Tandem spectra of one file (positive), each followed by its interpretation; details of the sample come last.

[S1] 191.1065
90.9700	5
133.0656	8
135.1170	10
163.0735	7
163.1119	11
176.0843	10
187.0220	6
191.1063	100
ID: Ion formula C12H15O2+; adduct and structure open. (p = 0.98). Elutes at 5.6 min.
Ranked candidates for C12H14O2 [M+H]+: 5,6,8-trimethyl-2,3-dihydrochromen-4-one, Cc1cc(C)c2c(c1C)C(=O)CCO2 (0.14); 2,2,7-trimethyl-3H-1-benzofuran-5-carbaldehyde, Cc1cc(C=O)cc2c1OC(C)(C)C2 (0.05); 4-methoxy-2-(2-methylbut-3-yn-2-yl)phenol, C#CC(C)(C)c1cc(OC)ccc1O (0.04); not listed (0.77)
Peaks: 133.0656 C9H9O+; 135.1170 C10H15+; 163.1119 C11H15O+; 176.0843 C11H12O2+•; 191.1063 C12H15O2+ precursor

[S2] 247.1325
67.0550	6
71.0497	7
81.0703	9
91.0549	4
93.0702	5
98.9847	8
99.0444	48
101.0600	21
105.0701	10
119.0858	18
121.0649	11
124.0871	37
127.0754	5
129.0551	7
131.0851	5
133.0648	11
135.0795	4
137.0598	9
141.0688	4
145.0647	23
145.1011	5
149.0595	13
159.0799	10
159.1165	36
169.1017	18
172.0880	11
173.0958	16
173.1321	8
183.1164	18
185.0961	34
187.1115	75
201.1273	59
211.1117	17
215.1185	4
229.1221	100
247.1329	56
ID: Ion formula C15H19O3+; adduct and structure open. (p = 1.00). Elutes at 5.6 min.
Peaks: 67.0550 C5H7+; 71.0497 C4H7O+; 81.0703 C6H9+; 91.0549 C7H7+; 93.0702 C7H9+; 99.0444 C5H7O2+; 101.0600 C5H9O2+; 105.0701 C8H9+; 119.0858 C9H11+; 121.0649 C8H9O+; 127.0754 C7H11O2+; 129.0551 C6H9O3+; 131.0851 C10H11+; 133.0648 C9H9O+; 137.0598 C8H9O2+; 145.0647 C10H9O+; 145.1011 C11H13+; 149.0595 C9H9O2+; 159.0799 C11H11O+; 159.1165 C12H15+; 169.1017 C13H13+; 172.0880 C12H12O+•; 173.0958 C12H13O+; 173.1321 C13H17+; 183.1164 C14H15+; 185.0961 C13H13O+; 187.1115 C13H15O+; 201.1273 C14H17O+; 211.1117 C15H15O+; 229.1221 C15H17O2+; 247.1329 C15H19O3+ precursor

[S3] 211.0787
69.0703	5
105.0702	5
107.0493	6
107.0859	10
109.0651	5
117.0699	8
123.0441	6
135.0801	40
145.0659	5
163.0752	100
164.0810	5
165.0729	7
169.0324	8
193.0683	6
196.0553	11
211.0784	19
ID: Ion formula C11H15O2S+; adduct and structure open. (p = 1.00). Elutes at 5.6 min.
Peaks: 69.0703 C5H9+; 105.0702 C8H9+; 107.0493 C7H7O+; 107.0859 C8H11+; 109.0651 C7H9O+; 117.0699 C9H9+; 123.0441 C7H7O2+; 135.0801 C9H11O+; 145.0659 C10H9O+; 163.0752 C10H11O2+; 165.0729 C10H13S+; 169.0324 C8H9O2S+; 193.0683 C11H13OS+; 196.0553 C10H12O2S+•; 211.0784 C11H15O2S+ precursor

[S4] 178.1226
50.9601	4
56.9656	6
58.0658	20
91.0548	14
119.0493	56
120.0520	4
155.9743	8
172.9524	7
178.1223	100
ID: Ion formula C11H16NO+; adduct and structure open. (p = 1.00). Elutes at 5.6 min.
Ranked candidates for C11H16NO [M]+: (3-formylphenyl)methyl-trimethylazanium, C[N+](C)(C)Cc1cccc(C=O)c1 (0.34); (2-formylphenyl)methyl-trimethylazanium, C[N+](C)(C)Cc1ccccc1C=O (0.27); trimethyl(phenacyl)azanium, C[N+](C)(C)CC(=O)c1ccccc1 (0.16); (4-formylphenyl)methyl-trimethylazanium, C[N+](C)(C)Cc1ccc(C=O)cc1 (0.04); not listed (0.19)
Peaks: 58.0658 C3H8N+; 91.0548 C7H7+; 119.0493 C8H7O+; 178.1223 C11H16NO+ precursor

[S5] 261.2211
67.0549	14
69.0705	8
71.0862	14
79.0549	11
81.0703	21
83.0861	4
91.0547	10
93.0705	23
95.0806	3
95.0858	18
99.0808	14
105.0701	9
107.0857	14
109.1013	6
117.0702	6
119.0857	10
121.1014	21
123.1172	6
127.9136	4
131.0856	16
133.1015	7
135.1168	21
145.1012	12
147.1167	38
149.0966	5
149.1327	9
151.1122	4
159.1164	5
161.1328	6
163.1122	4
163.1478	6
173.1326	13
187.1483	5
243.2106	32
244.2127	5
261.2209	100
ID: Ion formula C18H29O+; adduct and structure open. Class: Fatty Acyls. (p = 1.00). Elutes at 5.6 min.
Peaks: 67.0549 C5H7+; 69.0705 C5H9+; 71.0862 C5H11+; 79.0549 C6H7+; 81.0703 C6H9+; 83.0861 C6H11+; 91.0547 C7H7+; 93.0705 C7H9+; 95.0858 C7H11+; 99.0808 C6H11O+; 105.0701 C8H9+; 107.0857 C8H11+; 109.1013 C8H13+; 117.0702 C9H9+; 119.0857 C9H11+; 121.1014 C9H13+; 123.1172 C9H15+; 131.0856 C10H11+; 133.1015 C10H13+; 135.1168 C10H15+; 145.1012 C11H13+; 147.1167 C11H15+; 149.0966 C10H13O+; 149.1327 C11H17+; 151.1122 C10H15O+; 159.1164 C12H15+; 161.1328 C12H17+; 163.1122 C11H15O+; 163.1478 C12H19+; 173.1326 C13H17+; 187.1483 C14H19+; 243.2106 C18H27+; 261.2209 C18H29O+ precursor

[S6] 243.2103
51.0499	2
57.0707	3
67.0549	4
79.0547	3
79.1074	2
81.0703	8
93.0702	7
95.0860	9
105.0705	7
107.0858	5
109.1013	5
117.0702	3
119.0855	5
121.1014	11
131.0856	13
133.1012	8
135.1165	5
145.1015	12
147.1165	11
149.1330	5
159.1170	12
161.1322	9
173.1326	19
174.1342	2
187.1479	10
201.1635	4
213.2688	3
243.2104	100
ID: Ion formula C18H27+; adduct and structure open. (p = 1.00). Elutes at 5.6 min.
Peaks: 57.0707 C4H9+; 67.0549 C5H7+; 79.0547 C6H7+; 81.0703 C6H9+; 93.0702 C7H9+; 95.0860 C7H11+; 105.0705 C8H9+; 107.0858 C8H11+; 109.1013 C8H13+; 117.0702 C9H9+; 119.0855 C9H11+; 121.1014 C9H13+; 131.0856 C10H11+; 133.1012 C10H13+; 135.1165 C10H15+; 145.1015 C11H13+; 147.1165 C11H15+; 149.1330 C11H17+; 159.1170 C12H15+; 161.1322 C12H17+; 173.1326 C13H17+; 187.1479 C14H19+; 201.1635 C15H21+; 243.2104 C18H27+ precursor

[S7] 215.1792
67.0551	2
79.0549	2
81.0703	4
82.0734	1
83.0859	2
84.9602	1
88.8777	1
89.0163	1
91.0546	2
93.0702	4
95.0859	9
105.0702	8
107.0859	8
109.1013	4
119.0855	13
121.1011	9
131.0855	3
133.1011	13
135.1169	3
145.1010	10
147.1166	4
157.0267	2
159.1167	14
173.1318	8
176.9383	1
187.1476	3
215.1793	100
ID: Ion formula C16H23+; adduct and structure open. (p = 1.00). Elutes at 5.7 min.
Peaks: 67.0551 C5H7+; 79.0549 C6H7+; 81.0703 C6H9+; 83.0859 C6H11+; 91.0546 C7H7+; 93.0702 C7H9+; 95.0859 C7H11+; 105.0702 C8H9+; 107.0859 C8H11+; 109.1013 C8H13+; 119.0855 C9H11+; 121.1011 C9H13+; 131.0855 C10H11+; 133.1011 C10H13+; 135.1169 C10H15+; 145.1010 C11H13+; 147.1166 C11H15+; 159.1167 C12H15+; 173.1318 C13H17+; 187.1476 C14H19+; 215.1793 C16H23+ precursor

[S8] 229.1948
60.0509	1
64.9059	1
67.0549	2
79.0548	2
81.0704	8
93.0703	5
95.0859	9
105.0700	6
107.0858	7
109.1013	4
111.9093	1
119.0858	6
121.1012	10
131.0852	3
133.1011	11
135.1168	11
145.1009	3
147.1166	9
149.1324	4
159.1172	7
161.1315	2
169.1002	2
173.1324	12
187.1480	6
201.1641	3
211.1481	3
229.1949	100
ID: Ion formula C17H25+; adduct and structure open. (p = 0.99). Elutes at 5.7 min.
Peaks: 67.0549 C5H7+; 79.0548 C6H7+; 81.0704 C6H9+; 93.0703 C7H9+; 95.0859 C7H11+; 105.0700 C8H9+; 107.0858 C8H11+; 109.1013 C8H13+; 119.0858 C9H11+; 121.1012 C9H13+; 131.0852 C10H11+; 133.1011 C10H13+; 135.1168 C10H15+; 145.1009 C11H13+; 147.1166 C11H15+; 149.1324 C11H17+; 159.1172 C12H15+; 173.1324 C13H17+; 187.1480 C14H19+; 201.1641 C15H21+; 229.1949 C17H25+ precursor

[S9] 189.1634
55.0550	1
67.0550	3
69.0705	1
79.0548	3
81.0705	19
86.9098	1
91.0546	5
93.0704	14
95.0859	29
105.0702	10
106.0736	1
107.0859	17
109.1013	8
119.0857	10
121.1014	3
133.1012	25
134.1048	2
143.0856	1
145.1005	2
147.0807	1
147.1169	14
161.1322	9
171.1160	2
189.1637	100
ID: Ion formula C14H21+; adduct and structure open. (p = 1.00). Elutes at 5.7 min.
Peaks: 55.0550 C4H7+; 67.0550 C5H7+; 69.0705 C5H9+; 79.0548 C6H7+; 81.0705 C6H9+; 91.0546 C7H7+; 93.0704 C7H9+; 95.0859 C7H11+; 105.0702 C8H9+; 107.0859 C8H11+; 109.1013 C8H13+; 119.0857 C9H11+; 121.1014 C9H13+; 133.1012 C10H13+; 145.1005 C11H13+; 147.1169 C11H15+; 161.1322 C12H17+; 189.1637 C14H21+ precursor

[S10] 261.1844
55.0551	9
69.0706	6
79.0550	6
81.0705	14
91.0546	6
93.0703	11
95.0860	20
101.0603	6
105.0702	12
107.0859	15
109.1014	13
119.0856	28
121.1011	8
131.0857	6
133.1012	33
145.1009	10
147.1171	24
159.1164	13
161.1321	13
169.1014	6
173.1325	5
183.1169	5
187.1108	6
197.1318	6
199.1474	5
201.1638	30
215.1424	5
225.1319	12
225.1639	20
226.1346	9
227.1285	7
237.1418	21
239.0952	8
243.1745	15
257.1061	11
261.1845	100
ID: Ion formula C17H25O2+; adduct and structure open. (p = 1.00). Elutes at 5.7 min.
Peaks: 55.0551 C4H7+; 69.0706 C5H9+; 79.0550 C6H7+; 81.0705 C6H9+; 91.0546 C7H7+; 93.0703 C7H9+; 95.0860 C7H11+; 101.0603 C5H9O2+; 105.0702 C8H9+; 107.0859 C8H11+; 109.1014 C8H13+; 119.0856 C9H11+; 121.1011 C9H13+; 131.0857 C10H11+; 133.1012 C10H13+; 145.1009 C11H13+; 147.1171 C11H15+; 159.1164 C12H15+; 161.1321 C12H17+; 173.1325 C13H17+; 183.1169 C14H15+; 197.1318 C15H17+; 199.1474 C15H19+; 201.1638 C15H21+; 215.1424 C15H19O+; 225.1639 C17H21+; 243.1745 C17H23O+; 261.1845 C17H25O2+ precursor

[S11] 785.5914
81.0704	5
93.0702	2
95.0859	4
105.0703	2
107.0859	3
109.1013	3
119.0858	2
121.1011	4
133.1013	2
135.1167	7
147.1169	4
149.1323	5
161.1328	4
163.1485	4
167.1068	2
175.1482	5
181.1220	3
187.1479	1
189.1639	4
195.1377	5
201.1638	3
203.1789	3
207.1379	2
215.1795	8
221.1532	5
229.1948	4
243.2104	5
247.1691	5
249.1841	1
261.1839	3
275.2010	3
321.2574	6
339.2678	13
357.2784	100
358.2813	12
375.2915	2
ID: Ion formula C48H81O8+; adduct and structure open. Class: Steroids and steroid derivatives. (p = 1.00). Elutes at 5.8 min.
Ranked candidates for C24H40O4 [2M+H]+: Deoxycholic acid, CC(CCC(=O)O)C1CCC2C3CCC4CC(O)CCC4(C)C3CC(O)C12C (0.30); ChenoDeoxyCholic acid, CC(CCC(=O)O)C1CCC2C3C(O)CC4CC(O)CCC4(C)C3CCC12C (0.13); Hyodeoxycholic acid, CC(CCC(=O)O)C1CCC2C3CC(O)C4CC(O)CCC4(C)C3CCC12C (0.05); CC(CCC(=O)O)C1CCC2C3CCC4CC(O)CCC4(C)C3C(O)CC12C (0.04); 1beta,3alpha-Dihydroxy-5beta-cholan-24-oic Acid, CC(CCC(=O)O)C1CCC2C3CCC4CC(O)CC(O)C4(C)C3CCC12C (0.03); not listed (0.45)
Peaks: 81.0704 C6H9+; 121.1011 C9H13+; 135.1167 C10H15+; 147.1169 C11H15+; 149.1323 C11H17+; 161.1328 C12H17+; 175.1482 C13H19+; 195.1377 C12H19O2+; 215.1795 C16H23+; 221.1532 C14H21O2+; 243.2104 C18H27+; 247.1691 C16H23O2+; 321.2574 C24H33+; 339.2678 C24H35O+; 357.2784 C24H37O2+

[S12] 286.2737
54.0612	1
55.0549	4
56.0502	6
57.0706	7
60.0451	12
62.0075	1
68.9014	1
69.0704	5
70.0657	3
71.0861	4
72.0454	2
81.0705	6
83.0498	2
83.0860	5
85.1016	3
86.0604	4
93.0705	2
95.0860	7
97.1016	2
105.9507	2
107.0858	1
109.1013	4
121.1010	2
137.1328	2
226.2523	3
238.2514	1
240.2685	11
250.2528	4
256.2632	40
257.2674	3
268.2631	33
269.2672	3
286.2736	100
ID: Ion formula C17H36NO2+; adduct and structure open. Class: Organooxygen compounds. (p = 1.00). Elutes at 5.8 min.
Peaks: 55.0549 C4H7+; 56.0502 C3H6N+; 57.0706 C4H9+; 60.0451 C2H6NO+; 69.0704 C5H9+; 70.0657 C4H8N+; 71.0861 C5H11+; 72.0454 C3H6NO+; 81.0705 C6H9+; 83.0498 C5H7O+; 83.0860 C6H11+; 85.1016 C6H13+; 86.0604 C4H8NO+; 93.0705 C7H9+; 95.0860 C7H11+; 97.1016 C7H13+; 109.1013 C8H13+; 121.1010 C9H13+; 137.1328 C10H17+; 226.2523 C15H32N+; 240.2685 C16H34N+; 250.2528 C17H32N+; 256.2632 C16H34NO+; 268.2631 C17H34NO+; 286.2736 C17H36NO2+ precursor

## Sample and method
Species: Rattus norvegicus
MS platform: Q Exactive
Study design: Male Sprague Dawley rats were fed a control diet or a prebiotic diet (galactooligosaccharides and polydextrose) and fecal and plasma metabolomes were profiled by untargeted LC-MS/MS. Some animals were also subjected to sleep deprivation or social defeat stress. Samples were taken over several time points, alongside environmental samples, blanks and standards.
Treatment: prebiotic diet (GOS and polydextrose)
Sleep: sleep deprivation
Strain: Sprague Dawley
Time: time point 3
Material: feces
Method: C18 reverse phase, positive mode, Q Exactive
Extract: methanol-water methanol-water (1:1)
Latitude and longitude as deposited: 42.06 N, 87.67 W
Data set: ONR Primary - Stool and Plasma
Keywords: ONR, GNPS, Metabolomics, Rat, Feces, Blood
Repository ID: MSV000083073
